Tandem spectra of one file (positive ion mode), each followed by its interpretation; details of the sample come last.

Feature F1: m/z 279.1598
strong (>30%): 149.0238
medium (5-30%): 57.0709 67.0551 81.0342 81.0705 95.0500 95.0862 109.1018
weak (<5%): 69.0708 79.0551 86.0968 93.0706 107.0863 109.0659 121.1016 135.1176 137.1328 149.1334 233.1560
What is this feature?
C16H22O4, [M+H]+: Dibutyl phthalate or an isomer (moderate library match). CCCCOC(=O)c1ccccc1C(=O)OCCCC The spectrum does not separate it from Diisobutyl phthalate (CC(C)COC(=O)c1ccccc1C(=O)OCC(C)C). Class: Benzenoids > Benzene and substituted derivatives. tR 1043 s.
Peak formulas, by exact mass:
57.0709 = C4H9+
67.0551 = C5H7+
69.0708 = C5H9+
79.0551 = C6H7+
81.0705 = C6H9+ (loss of C10H14O4)
95.0862 = C7H11+ (loss of C9H12O4)
109.1018 = C8H13+ (loss of C8H10O4)
121.1016 = C9H13+ (loss of C7H10O4)
135.1176 = C10H15+ (loss of C6H8O4)
149.0238 = C8H5O3+ (loss of C8H18O)

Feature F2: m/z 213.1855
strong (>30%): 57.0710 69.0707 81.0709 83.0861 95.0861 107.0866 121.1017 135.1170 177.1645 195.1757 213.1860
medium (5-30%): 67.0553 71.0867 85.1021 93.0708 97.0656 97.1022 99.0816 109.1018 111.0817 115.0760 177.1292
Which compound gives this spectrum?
Composition C13H25O2+; not identified further. Estimated probability 1.00. tR 1042 s.
Chance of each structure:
13-Hydroxytridecanoic acid, O=C(O)CCCCCCCCCCCCO as [M+H-H2O]+: 0.04
delta-Tridecalactone, CCCCCCCCC1CCCC(=O)O1 as [M+H]+: 0.04
8-hydroxytridecanoic acid, CCCCCC(O)CCCCCCC(=O)O as [M+H-H2O]+: 0.03
other: 0.89
Peak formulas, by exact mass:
57.0710 = C4H9+ (loss of C9H16O2)
67.0553 = C5H7+ (loss of C8H18O2)
69.0707 = C5H9+ (loss of C8H16O2)
71.0867 = C5H11+ (loss of C8H14O2)
81.0709 = C6H9+ (loss of C7H16O2)
83.0861 = C6H11+ (loss of C7H14O2)
85.1021 = C6H13+ (loss of C7H12O2)
93.0708 = C7H9+ (loss of C6H16O2)
95.0861 = C7H11+ (loss of C6H14O2)
97.0656 = C6H9O+ (loss of C7H16O)
97.1022 = C7H13+ (loss of C6H12O2)
99.0816 = C6H11O+ (loss of C7H14O)
107.0866 = C8H11+ (loss of C5H14O2)
109.1018 = C8H13+ (loss of C5H12O2)
111.0817 = C7H11O+ (loss of C6H14O)
115.0760 = C6H11O2+ (loss of C7H14)
135.1170 = C10H15+ (loss of C3H10O2)
177.1645 = C13H21+ (loss of 2 H2O)
195.1757 = C13H23O+ (loss of H2O)
213.1860 = C13H25O2+ precursor

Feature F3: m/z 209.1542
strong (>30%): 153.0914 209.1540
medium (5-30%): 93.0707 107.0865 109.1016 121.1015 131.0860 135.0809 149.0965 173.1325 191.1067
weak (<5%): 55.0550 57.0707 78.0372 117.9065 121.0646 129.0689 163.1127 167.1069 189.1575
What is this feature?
Composition C13H21O2+; not identified further. Estimated probability 1.00. tR 1049 s.
Peak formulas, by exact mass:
55.0550 = C4H7+ (loss of C9H14O2)
57.0707 = C4H9+ (loss of C9H12O2)
93.0707 = C7H9+ (loss of C6H12O2)
107.0865 = C8H11+ (loss of C5H10O2)
109.1016 = C8H13+ (loss of C5H8O2)
121.0646 = C8H9O+ (loss of C5H12O)
121.1015 = C9H13+ (loss of C4H8O2)
131.0860 = C10H11+ (loss of C3H10O2)
135.0809 = C9H11O+ (loss of C4H10O)
149.0965 = C10H13O+ (loss of C3H8O)
153.0914 = C9H13O2+ (loss of C4H8)
163.1127 = C11H15O+ (loss of C2H6O)
167.1069 = C10H15O2+ (loss of C3H6)
173.1325 = C13H17+ (loss of 2 H2O)
209.1540 = C13H21O2+ precursor

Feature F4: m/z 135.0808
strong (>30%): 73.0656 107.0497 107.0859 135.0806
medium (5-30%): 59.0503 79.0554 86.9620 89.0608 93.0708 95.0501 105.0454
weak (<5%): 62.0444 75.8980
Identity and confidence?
Composition C9H11O+; not identified further. Estimated probability 1.00. tR 1049 s.
Peak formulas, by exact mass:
59.0503 = C3H7O+ (loss of C6H4)
79.0554 = C6H7+ (loss of C3H4O)
93.0708 = C7H9+ (loss of C2H2O)
95.0501 = C6H7O+ (loss of C3H4)
107.0497 = C7H7O+ (loss of C2H4)
107.0859 = C8H11+ (loss of CO)
135.0806 = C9H11O+ precursor

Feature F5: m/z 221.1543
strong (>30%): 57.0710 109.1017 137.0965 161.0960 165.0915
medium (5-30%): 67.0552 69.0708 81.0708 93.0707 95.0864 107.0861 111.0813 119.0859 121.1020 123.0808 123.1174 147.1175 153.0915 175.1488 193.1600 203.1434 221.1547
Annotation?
C14H21O2+; most likely C14H20O2 as [M+H]+. No structure assigned. Estimated probability 0.78. tR 1050 s.
Chance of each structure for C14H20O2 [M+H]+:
2,6-Di-tert-butyl-1,4-benzoquinone, CC(C)(C)C1=CC(=O)C=C(C(C)(C)C)C1=O: 0.30
CC(C)(C)C1=CC(=O)C(C(C)(C)C)=CC1=O: 0.13
3,5-Di-tert-butyl-o-benzoquinone, CC(C)(C)C1=CC(=O)C(=O)C(C(C)(C)C)=C1: 0.05
other: 0.52
Peak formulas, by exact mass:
57.0710 = C4H9+ (loss of C10H12O2)
67.0552 = C5H7+ (loss of C9H14O2)
69.0708 = C5H9+ (loss of C9H12O2)
81.0708 = C6H9+ (loss of C8H12O2)
93.0707 = C7H9+ (loss of C7H12O2)
95.0864 = C7H11+ (loss of C7H10O2)
107.0861 = C8H11+ (loss of C6H10O2)
109.1017 = C8H13+ (loss of C6H8O2)
111.0813 = C7H11O+ (loss of C7H10O)
119.0859 = C9H11+ (loss of C5H10O2)
121.1020 = C9H13+ (loss of C5H8O2)
123.0808 = C8H11O+ (loss of C6H10O)
123.1174 = C9H15+ (loss of C5H6O2)
137.0965 = C9H13O+ (loss of C5H8O)
147.1175 = C11H15+ (loss of C3H6O2)
153.0915 = C9H13O2+ (loss of C5H8)
161.0960 = C11H13O+ (loss of C3H8O)
165.0915 = C10H13O2+ (loss of C4H8)
175.1488 = C13H19+ (loss of CH2O2)
193.1600 = C13H21O+ (loss of CO)
203.1434 = C14H19O+ (loss of H2O)
221.1547 = C14H21O2+ precursor

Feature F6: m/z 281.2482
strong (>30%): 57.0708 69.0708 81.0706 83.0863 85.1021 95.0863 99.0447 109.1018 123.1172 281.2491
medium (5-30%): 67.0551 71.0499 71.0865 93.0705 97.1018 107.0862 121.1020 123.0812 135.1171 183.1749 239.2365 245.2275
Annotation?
Composition C18H33O2+; not identified further. Estimated probability 1.00. tR 1045 s.
Peak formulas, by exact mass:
57.0708 = C4H9+
67.0551 = C5H7+
69.0708 = C5H9+
71.0499 = C4H7O+
71.0865 = C5H11+
81.0706 = C6H9+
83.0863 = C6H11+ (loss of C12H22O2)
85.1021 = C6H13+ (loss of C12H20O2)
93.0705 = C7H9+ (loss of C11H24O2)
95.0863 = C7H11+ (loss of C11H22O2)
97.1018 = C7H13+ (loss of C11H20O2)
99.0447 = C5H7O2+ (loss of C13H26)
107.0862 = C8H11+ (loss of C10H22O2)
109.1018 = C8H13+ (loss of C10H20O2)
121.1020 = C9H13+ (loss of C9H20O2)
123.0812 = C8H11O+ (loss of C10H22O)
123.1172 = C9H15+ (loss of C9H18O2)
135.1171 = C10H15+ (loss of C8H18O2)
183.1749 = C12H23O+ (loss of C6H10O)
245.2275 = C18H29+ (loss of 2 H2O)
281.2491 = C18H33O2+ precursor

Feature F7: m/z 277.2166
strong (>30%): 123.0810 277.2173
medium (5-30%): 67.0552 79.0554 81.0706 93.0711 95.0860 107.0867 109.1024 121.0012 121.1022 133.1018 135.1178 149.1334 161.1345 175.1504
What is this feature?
Composition C18H29O2+; not identified further. Estimated probability 1.00. tR 1050 s.
Peak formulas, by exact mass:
67.0552 = C5H7+
79.0554 = C6H7+ (loss of C12H22O2)
81.0706 = C6H9+ (loss of C12H20O2)
93.0711 = C7H9+ (loss of C11H20O2)
95.0860 = C7H11+ (loss of C11H18O2)
107.0867 = C8H11+ (loss of C10H18O2)
109.1024 = C8H13+ (loss of C10H16O2)
121.1022 = C9H13+ (loss of C9H16O2)
123.0810 = C8H11O+ (loss of C10H18O)
133.1018 = C10H13+ (loss of C8H16O2)
135.1178 = C10H15+ (loss of C8H14O2)
149.1334 = C11H17+ (loss of C7H12O2)
277.2173 = C18H29O2+ precursor

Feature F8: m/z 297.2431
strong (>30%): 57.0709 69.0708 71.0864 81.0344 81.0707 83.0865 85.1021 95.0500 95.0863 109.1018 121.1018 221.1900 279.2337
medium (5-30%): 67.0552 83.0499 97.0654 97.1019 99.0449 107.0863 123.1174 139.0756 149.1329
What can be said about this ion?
Composition C18H33O3+; not identified further. Estimated probability 1.00. tR 1048 s.
Peak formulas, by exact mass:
57.0709 = C4H9+
67.0552 = C5H7+
69.0708 = C5H9+
71.0864 = C5H11+
81.0344 = C5H5O+
81.0707 = C6H9+
83.0499 = C5H7O+
83.0865 = C6H11+
85.1021 = C6H13+
95.0500 = C6H7O+
95.0863 = C7H11+
97.0654 = C6H9O+
97.1019 = C7H13+
99.0449 = C5H7O2+ (loss of C13H26O)
107.0863 = C8H11+ (loss of C10H22O3)
109.1018 = C8H13+ (loss of C10H20O3)
121.1018 = C9H13+ (loss of C9H20O3)
123.1174 = C9H15+ (loss of C9H18O3)
139.0756 = C8H11O2+ (loss of C10H22O)
149.1329 = C11H17+ (loss of C7H16O3)
221.1900 = C15H25O+ (loss of C3H8O2)
279.2337 = C18H31O2+ (loss of H2O)

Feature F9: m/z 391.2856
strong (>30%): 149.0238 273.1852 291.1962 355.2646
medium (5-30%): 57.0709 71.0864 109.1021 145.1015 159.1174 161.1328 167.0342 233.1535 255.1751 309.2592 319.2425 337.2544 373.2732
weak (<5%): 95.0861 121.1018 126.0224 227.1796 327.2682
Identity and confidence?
Composition C24H39O4+; not identified further. Estimated probability 1.00. tR 1042 s.
Peak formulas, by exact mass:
57.0709 = C4H9+
71.0864 = C5H11+
95.0861 = C7H11+
109.1021 = C8H13+
121.1018 = C9H13+
145.1015 = C11H13+
149.0238 = C8H5O3+
159.1174 = C12H15+
161.1328 = C12H17+
167.0342 = C8H7O4+
227.1796 = C17H23+ (loss of C7H16O4)
273.1852 = C18H25O2+ (loss of C6H14O2)
291.1962 = C18H27O3+ (loss of C6H12O)
309.2592 = C23H33+ (loss of CH6O4)
319.2425 = C24H31+ (loss of H8O4)
327.2682 = C23H35O+ (loss of CH2O2 + H2O)
337.2544 = C24H33O+ (loss of 3 H2O)
355.2646 = C24H35O2+ (loss of 2 H2O)

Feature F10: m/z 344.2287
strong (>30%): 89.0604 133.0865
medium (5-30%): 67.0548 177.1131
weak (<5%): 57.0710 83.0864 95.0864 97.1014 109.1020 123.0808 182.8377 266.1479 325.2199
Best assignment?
C14H30O8, seen as [M+NH4]+; assigned to heptaethylene glycol, OCCOCCOCCOCCOCCOCCOCCO. Class: Organooxygen compounds. Estimated probability 0.92. tR 1043 s.
Chance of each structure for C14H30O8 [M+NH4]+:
heptaethylene glycol, OCCOCCOCCOCCOCCOCCOCCO: 0.92
other: 0.08
Peak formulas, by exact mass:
67.0548 = C5H7+
89.0604 = C4H9O2+ from *CCOCCO
95.0864 = C7H11+
97.1014 = C7H13+
109.1020 = C8H13+
123.0808 = C8H11O+
133.0865 = C6H13O3+ from *CCOCCOCCO
177.1131 = C8H17O4+ from *CCOCCOCCOCCO

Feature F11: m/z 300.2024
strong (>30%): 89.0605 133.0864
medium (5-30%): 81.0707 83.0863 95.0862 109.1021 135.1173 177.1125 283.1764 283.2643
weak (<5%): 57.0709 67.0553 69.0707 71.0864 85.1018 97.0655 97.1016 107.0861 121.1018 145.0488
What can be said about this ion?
C12H26O7, seen as [M+NH4]+; assigned to Hexaethylene glycol, OCCOCCOCCOCCOCCOCCO. Class: Organooxygen compounds. Estimated probability 0.90. tR 1051 s.
Chance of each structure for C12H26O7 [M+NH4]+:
Hexaethylene glycol, OCCOCCOCCOCCOCCOCCO: 0.90
other: 0.10
Peak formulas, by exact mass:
81.0707 = C6H9+
83.0863 = C6H11+
89.0605 = C4H9O2+ from *CCOCCO
95.0862 = C7H11+
109.1021 = C8H13+ (loss of C4H17NO7)
133.0864 = C6H13O3+ from *CCOCCOCCO
135.1173 = C10H15+ (loss of C2H15NO7)
283.1764 = C12H27O7+ (loss of NH3)

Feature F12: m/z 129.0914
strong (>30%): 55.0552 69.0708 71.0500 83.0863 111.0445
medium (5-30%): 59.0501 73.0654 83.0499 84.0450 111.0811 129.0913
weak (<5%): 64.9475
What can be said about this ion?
C7H13O2+; most likely C7H12O2 as [M+H]+. No structure assigned. Estimated probability 0.89. tR 1047 s.
Peak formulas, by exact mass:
55.0552 = C4H7+ (loss of C3H6O2)
59.0501 = C3H7O+ (loss of C4H6O)
69.0708 = C5H9+ (loss of C2H4O2)
71.0500 = C4H7O+ (loss of C3H6O)
73.0654 = C4H9O+ (loss of C3H4O)
83.0499 = C5H7O+ (loss of C2H6O)
83.0863 = C6H11+ (loss of CH2O2)
111.0811 = C7H11O+ (loss of H2O)
129.0913 = C7H13O2+ precursor

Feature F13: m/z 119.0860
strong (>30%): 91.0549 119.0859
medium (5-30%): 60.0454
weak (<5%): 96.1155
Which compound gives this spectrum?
Composition C9H11+; not identified further. Estimated probability 0.97. tR 1040 s.
Peak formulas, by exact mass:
91.0549 = C7H7+ (loss of C2H4)
119.0859 = C9H11+ precursor

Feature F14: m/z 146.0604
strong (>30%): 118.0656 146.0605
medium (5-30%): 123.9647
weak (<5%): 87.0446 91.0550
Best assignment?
Composition C9H8NO+; not identified further. Estimated probability 1.00. tR 1039 s.
Peak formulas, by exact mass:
91.0550 = C7H7+ (loss of C2HNO)
118.0656 = C8H8N+ (loss of CO)
146.0605 = C9H8NO+ precursor

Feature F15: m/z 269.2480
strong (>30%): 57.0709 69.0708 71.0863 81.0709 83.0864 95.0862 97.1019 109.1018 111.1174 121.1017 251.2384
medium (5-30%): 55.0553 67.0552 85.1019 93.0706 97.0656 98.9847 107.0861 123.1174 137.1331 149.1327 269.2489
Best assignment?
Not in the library, but it fragments like FA 16:1 offset by +14.0157 = +CH2. So [M+H]+ of C17H32O2. Probably one more CH2 (methylated form or homolog); the site is not known. The link is tentative. tR 1052 s.
Peak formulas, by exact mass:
55.0553 = C4H7+
57.0709 = C4H9+
67.0552 = C5H7+
69.0708 = C5H9+
71.0863 = C5H11+ (loss of C12H22O2)
81.0709 = C6H9+ (loss of C11H24O2)
83.0864 = C6H11+ (loss of C11H22O2)
85.1019 = C6H13+ (loss of C11H20O2)
93.0706 = C7H9+ (loss of C10H24O2)
95.0862 = C7H11+ (loss of C10H22O2)
97.0656 = C6H9O+ (loss of C11H24O)
97.1019 = C7H13+ (loss of C10H20O2)
107.0861 = C8H11+ (loss of C9H22O2)
109.1018 = C8H13+ (loss of C9H20O2)
111.1174 = C8H15+ (loss of C9H18O2)
121.1017 = C9H13+ (loss of C8H20O2)
123.1174 = C9H15+ (loss of C8H18O2)
137.1331 = C10H17+ (loss of C7H16O2)
251.2384 = C17H31O+ (loss of H2O)
269.2489 = C17H33O2+ precursor

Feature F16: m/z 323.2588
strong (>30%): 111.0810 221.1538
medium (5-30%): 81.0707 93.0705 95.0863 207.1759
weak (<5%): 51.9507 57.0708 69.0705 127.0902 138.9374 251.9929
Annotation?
Composition C20H35O3+; not identified further. Estimated probability 1.00. tR 1045 s.
Peak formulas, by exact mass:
57.0708 = C4H9+
69.0705 = C5H9+
81.0707 = C6H9+
93.0705 = C7H9+
95.0863 = C7H11+
111.0810 = C7H11O+
207.1759 = C14H23O+ (loss of C6H12O2)
221.1538 = C14H21O2+ (loss of C6H14O)

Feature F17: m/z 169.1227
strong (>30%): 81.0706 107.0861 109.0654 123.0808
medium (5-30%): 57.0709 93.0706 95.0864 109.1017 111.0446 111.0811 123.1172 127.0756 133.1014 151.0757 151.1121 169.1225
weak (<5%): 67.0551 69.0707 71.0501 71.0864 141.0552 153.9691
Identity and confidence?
C10H17O2+; most likely C10H16O2 as [M+H]+. No structure assigned. Estimated probability 0.93. tR 1047 s.
Chance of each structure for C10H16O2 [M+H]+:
diosphenol, CC1=C(O)C(=O)C(C(C)C)CC1: 0.11
Geranic acid, CC(C)=CCCC(C)=CC(=O)O: 0.05
Massoia lactone, CCCCCC1CC=CC(=O)O1: 0.04
other: 0.80
Peak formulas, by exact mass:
57.0709 = C4H9+ (loss of C6H8O2)
67.0551 = C5H7+ (loss of C5H10O2)
69.0707 = C5H9+ (loss of C5H8O2)
71.0501 = C4H7O+ (loss of C6H10O)
81.0706 = C6H9+ (loss of C4H8O2)
93.0706 = C7H9+ (loss of C3H8O2)
95.0864 = C7H11+ (loss of C3H6O2)
107.0861 = C8H11+ (loss of C2H6O2)
109.0654 = C7H9O+ (loss of C3H8O)
109.1017 = C8H13+ (loss of C2H4O2)
111.0446 = C6H7O2+ (loss of C4H10)
111.0811 = C7H11O+ (loss of C3H6O)
123.0808 = C8H11O+ (loss of C2H6O)
123.1172 = C9H15+ (loss of CH2O2)
127.0756 = C7H11O2+ (loss of C3H6)
133.1014 = C10H13+ (loss of 2 H2O)
151.1121 = C10H15O+ (loss of H2O)
169.1225 = C10H17O2+ precursor

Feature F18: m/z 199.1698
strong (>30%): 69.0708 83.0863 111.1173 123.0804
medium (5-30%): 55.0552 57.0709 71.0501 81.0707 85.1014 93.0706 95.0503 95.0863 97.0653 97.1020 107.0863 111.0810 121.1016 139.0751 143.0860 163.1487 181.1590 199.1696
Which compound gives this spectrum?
Composition C12H23O2+; not identified further. Estimated probability 1.00. tR 1043 s.
Peak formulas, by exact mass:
55.0552 = C4H7+ (loss of C8H16O2)
57.0709 = C4H9+ (loss of C8H14O2)
69.0708 = C5H9+ (loss of C7H14O2)
71.0501 = C4H7O+ (loss of C8H16O)
81.0707 = C6H9+ (loss of C6H14O2)
83.0863 = C6H11+ (loss of C6H12O2)
85.1014 = C6H13+ (loss of C6H10O2)
93.0706 = C7H9+ (loss of C5H14O2)
95.0503 = C6H7O+ (loss of C6H16O)
95.0863 = C7H11+ (loss of C5H12O2)
97.0653 = C6H9O+ (loss of C6H14O)
97.1020 = C7H13+ (loss of C5H10O2)
107.0863 = C8H11+ (loss of C4H12O2)
111.0810 = C7H11O+ (loss of C5H12O)
111.1173 = C8H15+ (loss of C4H8O2)
121.1016 = C9H13+ (loss of C3H10O2)
163.1487 = C12H19+ (loss of 2 H2O)
181.1590 = C12H21O+ (loss of H2O)
199.1696 = C12H23O2+ precursor

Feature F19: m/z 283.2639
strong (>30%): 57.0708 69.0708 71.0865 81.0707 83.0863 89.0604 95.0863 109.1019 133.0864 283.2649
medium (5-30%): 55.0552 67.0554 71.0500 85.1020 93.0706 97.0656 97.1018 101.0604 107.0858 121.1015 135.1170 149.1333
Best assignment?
C18H35O2+; most likely C18H34O2 as [M+H]+. No structure assigned. Estimated probability 0.82. tR 1045 s.
Peak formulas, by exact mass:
55.0552 = C4H7+
57.0708 = C4H9+
67.0554 = C5H7+
69.0708 = C5H9+
71.0500 = C4H7O+
71.0865 = C5H11+
81.0707 = C6H9+
83.0863 = C6H11+
85.1020 = C6H13+ (loss of C12H22O2)
93.0706 = C7H9+ (loss of C11H26O2)
95.0863 = C7H11+ (loss of C11H24O2)
97.0656 = C6H9O+ (loss of C12H26O)
97.1018 = C7H13+ (loss of C11H22O2)
101.0604 = C5H9O2+ (loss of C13H26)
107.0858 = C8H11+ (loss of C10H24O2)
109.1019 = C8H13+ (loss of C10H22O2)
121.1015 = C9H13+ (loss of C9H22O2)
135.1170 = C10H15+ (loss of C8H20O2)
149.1333 = C11H17+ (loss of C7H18O2)
283.2649 = C18H35O2+ precursor

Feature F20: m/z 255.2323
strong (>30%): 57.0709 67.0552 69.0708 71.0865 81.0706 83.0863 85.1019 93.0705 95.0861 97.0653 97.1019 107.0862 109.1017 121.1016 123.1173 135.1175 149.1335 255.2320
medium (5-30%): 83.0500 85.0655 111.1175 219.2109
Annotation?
Composition C16H31O2+; not identified further. Estimated probability 1.00. tR 1049 s.
Peak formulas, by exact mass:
57.0709 = C4H9+ (loss of C12H22O2)
67.0552 = C5H7+ (loss of C11H24O2)
69.0708 = C5H9+ (loss of C11H22O2)
71.0865 = C5H11+ (loss of C11H20O2)
81.0706 = C6H9+ (loss of C10H22O2)
83.0500 = C5H7O+ (loss of C11H24O)
83.0863 = C6H11+ (loss of C10H20O2)
85.0655 = C5H9O+ (loss of C11H22O)
85.1019 = C6H13+ (loss of C10H18O2)
93.0705 = C7H9+ (loss of C9H22O2)
95.0861 = C7H11+ (loss of C9H20O2)
97.0653 = C6H9O+ (loss of C10H22O)
97.1019 = C7H13+ (loss of C9H18O2)
107.0862 = C8H11+ (loss of C8H20O2)
109.1017 = C8H13+ (loss of C8H18O2)
111.1175 = C8H15+ (loss of C8H16O2)
121.1016 = C9H13+ (loss of C7H18O2)
123.1173 = C9H15+ (loss of C7H16O2)
135.1175 = C10H15+ (loss of C6H16O2)
219.2109 = C16H27+ (loss of 2 H2O)
255.2320 = C16H31O2+ precursor

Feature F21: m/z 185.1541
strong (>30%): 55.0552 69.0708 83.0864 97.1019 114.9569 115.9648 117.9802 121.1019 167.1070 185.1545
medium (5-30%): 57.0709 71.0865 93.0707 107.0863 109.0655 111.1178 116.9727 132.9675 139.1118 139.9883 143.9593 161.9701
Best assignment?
C11H21O2+; most likely C11H20O2 as [M+H]+. No structure assigned. Estimated probability 0.93. tR 1044 s.
Peak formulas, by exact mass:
55.0552 = C4H7+ (loss of C7H14O2)
57.0709 = C4H9+ (loss of C7H12O2)
69.0708 = C5H9+ (loss of C6H12O2)
71.0865 = C5H11+ (loss of C6H10O2)
83.0864 = C6H11+ (loss of C5H10O2)
93.0707 = C7H9+ (loss of C4H12O2)
97.1019 = C7H13+ (loss of C4H8O2)
107.0863 = C8H11+ (loss of C3H10O2)
111.1178 = C8H15+ (loss of C3H6O2)
121.1019 = C9H13+ (loss of C2H8O2)
139.1118 = C9H15O+ (loss of C2H6O)
185.1545 = C11H21O2+ precursor

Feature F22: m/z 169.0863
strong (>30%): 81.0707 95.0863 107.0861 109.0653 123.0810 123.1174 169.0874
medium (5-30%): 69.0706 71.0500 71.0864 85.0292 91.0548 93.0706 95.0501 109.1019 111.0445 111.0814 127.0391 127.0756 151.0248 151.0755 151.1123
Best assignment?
C9H13O3+; most likely C9H12O3 as [M+H]+. No structure assigned. Estimated probability 0.76. tR 1046 s.
Peak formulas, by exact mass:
69.0706 = C5H9+ (loss of C4H4O3)
71.0500 = C4H7O+ (loss of C5H6O2)
71.0864 = C5H11+ (loss of C4H2O3)
81.0707 = C6H9+ (loss of C3H4O3)
85.0292 = C4H5O2+ (loss of C5H8O)
91.0548 = C7H7+ (loss of C2H6O3)
93.0706 = C7H9+ (loss of C2H4O3)
95.0501 = C6H7O+ (loss of C3H6O2)
95.0863 = C7H11+ (loss of C2H2O3)
107.0861 = C8H11+ (loss of CH2O3)
109.0653 = C7H9O+ (loss of C2H4O2)
111.0445 = C6H7O2+ (loss of C3H6O)
111.0814 = C7H11O+ (loss of C2H2O2)
123.0810 = C8H11O+ (loss of CH2O2)
127.0391 = C6H7O3+ (loss of C3H6)
127.0756 = C7H11O2+ (loss of C2H2O)
151.0755 = C9H11O2+ (loss of H2O)
169.0874 = C9H13O3+ precursor

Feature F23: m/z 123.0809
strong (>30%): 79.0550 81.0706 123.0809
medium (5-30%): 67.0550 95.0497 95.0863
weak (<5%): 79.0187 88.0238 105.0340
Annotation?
C8H11O+; most likely C8H10O as [M+H]+. No structure assigned. Estimated probability 0.99. tR 1050 s.
Chance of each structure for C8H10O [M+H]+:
4-Ethylphenol, CCc1ccc(O)cc1: 0.07
1-Phenylethanol, CC(O)c1ccccc1: 0.07
2-Ethylphenol, CCc1ccccc1O: 0.04
2-Methylbenzyl alcohol, Cc1ccccc1CO: 0.03
other: 0.79
Peak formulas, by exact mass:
67.0550 = C5H7+ (loss of C3H4O)
79.0187 = C5H3O+ (loss of C3H8)
79.0550 = C6H7+ (loss of C2H4O)
81.0706 = C6H9+ (loss of C2H2O)
95.0497 = C6H7O+ (loss of C2H4)
95.0863 = C7H11+ (loss of CO)
123.0809 = C8H11O+ precursor

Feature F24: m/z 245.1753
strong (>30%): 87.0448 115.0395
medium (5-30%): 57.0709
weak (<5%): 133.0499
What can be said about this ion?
C13H25O4+; most likely C13H24O4 as [M+H]+. No structure assigned. Class: Fatty Acyls. Estimated probability 0.81. tR 1052 s.
Peak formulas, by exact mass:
57.0709 = C4H9+ (loss of C9H16O4)
87.0448 = C4H7O2+ (loss of C9H18O2)
115.0395 = C5H7O3+ (loss of C8H18O)
133.0499 = C5H9O4+ (loss of C8H16)

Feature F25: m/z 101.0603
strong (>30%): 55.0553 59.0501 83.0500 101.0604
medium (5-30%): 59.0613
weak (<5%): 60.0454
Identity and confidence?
Composition C5H9O2+; not identified further. Class: Lactones. May be an in-source fragment. Estimated probability 1.00. tR 1052 s.
Peak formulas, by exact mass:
55.0553 = C4H7+ (loss of CH2O2)
59.0501 = C3H7O+ (loss of C2H2O)
83.0500 = C5H7O+ (loss of H2O)
101.0604 = C5H9O2+ precursor

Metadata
Organism or sample type: Mus musculus
Mass spectrometer: Q-Exactive
Study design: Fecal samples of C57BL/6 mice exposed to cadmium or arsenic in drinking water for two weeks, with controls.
Time: 2 weeks exposure
Medium: drinking water
Strain: C57BL/6
Material: feces
Method: nanoLC Q-Exactive positive DDA
Title: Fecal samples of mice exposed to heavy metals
